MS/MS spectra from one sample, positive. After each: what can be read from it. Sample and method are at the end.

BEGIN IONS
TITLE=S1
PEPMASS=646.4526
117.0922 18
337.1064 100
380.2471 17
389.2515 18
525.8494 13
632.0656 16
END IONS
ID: Unknown. Elutes at 11.5 min.

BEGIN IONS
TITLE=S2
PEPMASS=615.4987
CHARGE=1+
95.0862 10 C7H11+
109.1010 9 C8H13+
121.1013 10 C9H13+
135.1165 9 C10H15+
147.1163 7 C11H15+
149.1326 9 C11H17+
261.2208 18 C18H29O+
335.2583 27 C21H35O3+
337.2737 34 C21H37O3+
523.4521 7 C36H59O2+
541.4609 7 C36H61O3+
597.4889 23 C39H65O4+
598.4896 9
615.4985 100 C39H67O5+ (precursor)
END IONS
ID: Ion formula C39H67O5+; adduct and structure open. Class: Glycerolipids. Confidence 1.00. Elutes at 10.5 min.

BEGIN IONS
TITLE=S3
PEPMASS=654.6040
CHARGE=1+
245.2242 9
262.2529 55 C18H32N+
263.2336 8
280.2642 43 C18H34NO+
281.2689 7
298.2744 29 C18H36NO2+
299.2802 8
337.1056 80
338.1078 39
356.3525 16 C22H46NO2+
618.5788 19
636.5950 100 C40H78NO4+
637.6004 26
654.6097 13 C40H80NO5+ (precursor)
END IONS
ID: C40H80NO5+; most likely C40H79NO5 as [M+H]+. No structure assigned. Class: Sphingolipids. Confidence 0.98. Elutes at 12.3 min.

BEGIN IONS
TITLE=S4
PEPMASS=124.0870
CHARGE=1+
64.9278 3
83.0611 24 C4H7N2+
106.0647 5
107.0593 6
122.0936 6
124.0870 100 C6H10N3+ (precursor)
END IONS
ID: Ion formula C6H10N3+; adduct and structure open. Class: Diazines. Confidence 1.00. Elutes at 13.2 min.

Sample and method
Source given for the study: food metagenome
Acquired on: maXis
Extract: ethanol
Method: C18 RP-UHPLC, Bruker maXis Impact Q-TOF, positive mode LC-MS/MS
Material: food and beverage
Study: Global Foodomics dataset 3500
